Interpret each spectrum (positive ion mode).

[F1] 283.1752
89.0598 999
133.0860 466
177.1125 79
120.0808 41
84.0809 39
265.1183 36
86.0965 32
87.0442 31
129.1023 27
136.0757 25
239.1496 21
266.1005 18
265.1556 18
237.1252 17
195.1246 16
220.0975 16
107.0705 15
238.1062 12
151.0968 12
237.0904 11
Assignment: Putatively Hexaethylene glycol (C12H26O7, [M+H]+): OCCOCCOCCOCCOCCOCCO. Compound class: Organic oxygen compounds > Organooxygen compounds. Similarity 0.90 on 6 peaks. Retention time: 2.4 min.
Peak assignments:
- m/z 239.1496 C10H23O6+ (C2H4O lost)
- m/z 177.1125 C8H17O4+ from *CCOCCOCCOCCO
- m/z 151.0968 C6H15O4+ from *OCCOCCOCCO
- m/z 133.0860 C6H13O3+ from *CCOCCOCCO
- m/z 89.0598 C4H9O2+ from *CCOCCO
- m/z 87.0442 C4H7O2+

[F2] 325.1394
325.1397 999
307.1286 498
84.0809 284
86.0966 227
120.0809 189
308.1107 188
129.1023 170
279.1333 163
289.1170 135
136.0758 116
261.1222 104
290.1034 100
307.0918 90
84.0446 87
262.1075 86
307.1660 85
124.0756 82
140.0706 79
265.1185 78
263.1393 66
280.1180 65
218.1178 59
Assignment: Composition C15H21N2O6+; not identified further. Confidence 1.00. Retention time: 2.4 min.
Peak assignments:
- m/z 325.1397 precursor
- m/z 307.1286 C15H19N2O5+ (H2O lost)
- m/z 290.1034 C15H16NO5+ (H2O + NH3 lost)
- m/z 280.1180 C14H18NO5+ (CH3NO lost)
- m/z 279.1333 C14H19N2O4+ (CH2O2 lost)
- m/z 265.1185 C13H17N2O4+ (C2H4O2 lost)
- m/z 263.1393 C14H19N2O3+ (CH2O3 lost)
- m/z 262.1075 C14H16NO4+ (CH5NO2 lost)
- m/z 218.1178 C13H16NO2+
- m/z 140.0706 C7H10NO2+
- m/z 136.0758 C8H10NO+
- m/z 129.1023 C6H13N2O+
- m/z 124.0756 C7H10NO+
- m/z 120.0809 C8H10N+
- m/z 86.0966 C5H12N+
- m/z 84.0809 C5H10N+
- m/z 84.0446 C4H6NO+

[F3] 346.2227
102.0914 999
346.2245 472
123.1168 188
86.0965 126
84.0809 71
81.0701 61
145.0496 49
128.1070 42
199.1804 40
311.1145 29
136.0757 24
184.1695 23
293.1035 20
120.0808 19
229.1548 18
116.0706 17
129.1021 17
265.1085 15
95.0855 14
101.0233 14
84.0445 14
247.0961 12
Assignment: C17H32NO6+; most likely C17H31NO6 as [M+H]+. No structure assigned. Confidence 0.96. Retention time: 2.6 min.
Possible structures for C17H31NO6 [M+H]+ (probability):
- CC1(C)CC(OC(=O)CCC(=O)OCCO)CC(C)(C)N1CCO (in silico), p=16%
- CC1(C)CC(OCCOC(=O)CCC(=O)O)CC(C)(C)N1CCO (in silico), p=5%
- something else, p=79%
Peak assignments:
- m/z 346.2245 precursor
- m/z 145.0496 C6H9O4+
- m/z 128.1070 C7H14NO+
- m/z 123.1168 C9H15+
- m/z 102.0914 C5H12NO+
- m/z 86.0965 C5H12N+
- m/z 84.0809 C5H10N+
- m/z 81.0701 C6H9+

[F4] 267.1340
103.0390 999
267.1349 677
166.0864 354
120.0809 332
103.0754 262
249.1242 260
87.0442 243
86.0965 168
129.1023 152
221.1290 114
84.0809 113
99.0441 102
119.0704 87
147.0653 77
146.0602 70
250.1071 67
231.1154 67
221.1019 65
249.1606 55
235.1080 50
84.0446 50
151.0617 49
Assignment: Composition C13H19N2O4+; not identified further. Confidence 0.91. Retention time: 2.7 min.
Peak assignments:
- m/z 267.1349 precursor
- m/z 250.1071 C13H16NO4+ (NH3 lost)
- m/z 249.1242 C13H17N2O3+ (H2O lost)
- m/z 235.1080 C12H15N2O3+ (CH4O lost)
- m/z 221.1290 C12H17N2O2+ (CH2O2 lost)
- m/z 166.0864 C9H12NO2+
- m/z 147.0653 C6H11O4+
- m/z 146.0602 C9H8NO+
- m/z 129.1023 C6H13N2O+
- m/z 120.0809 C8H10N+
- m/z 119.0704 C5H11O3+
- m/z 103.0754 C5H11O2+
- m/z 103.0390 C4H7O3+
- m/z 99.0441 C5H7O2+
- m/z 87.0442 C4H7O2+
- m/z 86.0965 C5H12N+
- m/z 84.0809 C5H10N+
- m/z 84.0446 C4H6NO+

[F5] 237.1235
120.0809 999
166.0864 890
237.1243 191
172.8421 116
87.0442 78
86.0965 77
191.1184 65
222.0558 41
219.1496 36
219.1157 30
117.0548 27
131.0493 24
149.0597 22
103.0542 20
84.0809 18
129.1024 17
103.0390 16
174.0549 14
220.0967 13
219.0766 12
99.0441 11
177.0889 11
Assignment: C12H17N2O3+; most likely C12H16N2O3 as [M+H]+. No structure assigned. Likely class: Carboxylic acids and derivatives. Confidence 0.98. Retention time: 2.6 min.
Possible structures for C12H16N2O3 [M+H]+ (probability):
- Ala-phe, CC(N)C(=O)NC(Cc1ccccc1)C(=O)O, p=30%
- something else, p=70%
Peak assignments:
- m/z 237.1243 precursor
- m/z 191.1184 C11H15N2O+ (CH2O2 lost)
- m/z 166.0864 C9H12NO2+ (C3H5NO lost)
- m/z 120.0809 C8H10N+
- m/z 87.0442 C4H7O2+
- m/z 86.0965 C5H12N+

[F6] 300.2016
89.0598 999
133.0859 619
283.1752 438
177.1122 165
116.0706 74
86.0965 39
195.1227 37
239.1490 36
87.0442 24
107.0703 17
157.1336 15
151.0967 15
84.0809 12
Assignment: Hexaethylene glycol, OCCOCCOCCOCCOCCOCCO; C12H26O7, [M+NH4]+. No standard was run. Likely class: Organooxygen compounds. Confidence 0.94. Retention time: 2.5 min.
Possible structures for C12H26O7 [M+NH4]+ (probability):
- Hexaethylene glycol, OCCOCCOCCOCCOCCOCCO, p=94%
- something else, p=6%
Peak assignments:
- m/z 283.1752 C12H27O7+ (NH3 lost)
- m/z 133.0859 C6H13O3+ from *CCOCCOCCO
- m/z 89.0598 C4H9O2+ from *CCOCCO

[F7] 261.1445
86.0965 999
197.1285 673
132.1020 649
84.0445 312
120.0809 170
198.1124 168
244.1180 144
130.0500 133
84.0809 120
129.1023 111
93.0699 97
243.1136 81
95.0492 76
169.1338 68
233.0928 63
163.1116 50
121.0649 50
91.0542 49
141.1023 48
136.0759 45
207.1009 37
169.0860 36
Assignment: [M+H]+ of C11H20N2O5. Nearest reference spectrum gamma-Glutamylleucine, CC(C)CC(N=C(O)CCC(N)C(=O)O)C(=O)O; the fit is partial, so an isomer is as likely. Class: Organic acids and derivatives > Carboxylic acids and derivatives. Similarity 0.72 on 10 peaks. Retention time: 2.8 min.
Peak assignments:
- m/z 244.1180 C11H18NO5+ (NH3 lost)
- m/z 198.1124 C10H16NO3+ (CH5NO2 lost)
- m/z 169.0860 C9H13O3+ (C2H8N2O2 lost)
- m/z 132.1020 C6H14NO2+
- m/z 130.0500 C5H8NO3+
- m/z 86.0965 C5H12N+
- m/z 84.0445 C4H6NO+

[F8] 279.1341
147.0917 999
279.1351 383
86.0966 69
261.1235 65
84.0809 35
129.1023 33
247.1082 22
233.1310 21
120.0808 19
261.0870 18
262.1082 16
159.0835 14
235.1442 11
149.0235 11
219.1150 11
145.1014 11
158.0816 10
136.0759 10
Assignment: Composition C14H19N2O4+; not identified further. Likely class: Nucleoside and nucleotide analogues. Confidence 1.00. Retention time: 2.5 min.
Peak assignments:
- m/z 279.1351 precursor
- m/z 261.1235 C14H17N2O3+ (H2O lost)
- m/z 147.0917 C9H11N2+
- m/z 86.0966 C5H12N+

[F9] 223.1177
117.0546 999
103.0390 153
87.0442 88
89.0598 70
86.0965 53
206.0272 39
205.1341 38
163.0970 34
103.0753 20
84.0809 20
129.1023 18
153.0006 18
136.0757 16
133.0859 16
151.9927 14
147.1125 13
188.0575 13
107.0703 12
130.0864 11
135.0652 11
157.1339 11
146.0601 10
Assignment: C9H19O6+; most likely C9H18O6 as [M+H]+. No structure assigned. Likely class: Carboxylic acids and derivatives. Confidence 0.98. Retention time: 2.7 min.
Possible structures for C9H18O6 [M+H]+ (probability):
- methyl 2-[2-[2-(2-hydroxyethoxy)ethoxy]ethoxy]acetate, COC(=O)COCCOCCOCCO, p=22%
- 2-[2-(2-hydroxyethoxy)ethoxy]ethyl 2-methoxyacetate, COCC(=O)OCCOCCOCCO, p=12%
- something else, p=66%
Peak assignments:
- m/z 117.0546 C5H9O3+
- m/z 103.0390 C4H7O3+
- m/z 89.0598 C4H9O2+
- m/z 87.0442 C4H7O2+

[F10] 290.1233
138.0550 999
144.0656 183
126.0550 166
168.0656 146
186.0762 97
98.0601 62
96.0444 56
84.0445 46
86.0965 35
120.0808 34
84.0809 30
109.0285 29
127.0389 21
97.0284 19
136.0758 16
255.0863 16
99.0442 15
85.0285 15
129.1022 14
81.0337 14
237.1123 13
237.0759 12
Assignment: Composition C12H20NO7+; not identified further. Likely class: Organooxygen compounds. Confidence 1.00. Retention time: 2.5 min.
Peak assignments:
- m/z 186.0762 C8H12NO4+
- m/z 168.0656 C8H10NO3+
- m/z 144.0656 C6H10NO3+
- m/z 138.0550 C7H8NO2+
- m/z 126.0550 C6H8NO2+
- m/z 98.0601 C5H8NO+
- m/z 96.0444 C5H6NO+
- m/z 84.0445 C4H6NO+

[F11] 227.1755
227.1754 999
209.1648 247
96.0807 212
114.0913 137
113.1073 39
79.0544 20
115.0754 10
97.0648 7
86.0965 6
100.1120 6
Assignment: Composition C12H23N2O2+; not identified further. Confidence 0.99. Retention time: 2.3 min.
Peak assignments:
- m/z 227.1754 precursor
- m/z 209.1648 C12H21N2O+ (H2O lost)
- m/z 115.0754 C6H11O2+
- m/z 114.0913 C6H12NO+
- m/z 113.1073 C6H13N2+
- m/z 96.0807 C6H10N+
- m/z 79.0544 C6H7+

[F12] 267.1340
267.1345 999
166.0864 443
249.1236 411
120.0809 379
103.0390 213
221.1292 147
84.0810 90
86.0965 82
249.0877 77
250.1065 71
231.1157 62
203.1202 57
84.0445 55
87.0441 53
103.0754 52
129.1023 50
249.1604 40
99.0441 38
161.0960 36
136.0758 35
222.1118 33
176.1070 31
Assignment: C13H19N2O4+; most likely C13H18N2O4 as [M+H]+. No structure assigned. Likely class: Carboxylic acids and derivatives. Confidence 0.96. Retention time: 2.3 min.
Peak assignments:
- m/z 267.1345 precursor
- m/z 249.1236 C13H17N2O3+ (H2O lost)
- m/z 222.1118 C12H16NO3+ (CH3NO lost)
- m/z 221.1292 C12H17N2O2+ (CH2O2 lost)
- m/z 176.1070 C11H14NO+ (C2H5NO3 lost)
- m/z 166.0864 C9H12NO2+
- m/z 161.0960 C11H13O+
- m/z 136.0758 C8H10NO+
- m/z 129.1023 C6H13N2O+
- m/z 120.0809 C8H10N+
- m/z 103.0754 C5H11O2+
- m/z 103.0390 C4H7O3+
- m/z 99.0441 C5H7O2+
- m/z 87.0441 C4H7O2+
- m/z 86.0965 C5H12N+
- m/z 84.0810 C5H10N+
- m/z 84.0445 C4H6NO+

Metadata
Source given for the study: environmental samples
Mass spectrometer: Q Exactive
Study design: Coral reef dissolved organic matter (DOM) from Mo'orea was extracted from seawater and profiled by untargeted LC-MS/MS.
Setting: coral reef, Mo'orea
Material: seawater DOM (PPL extract)
Method: Q Exactive LC-MS/MS, PPL extract
Study: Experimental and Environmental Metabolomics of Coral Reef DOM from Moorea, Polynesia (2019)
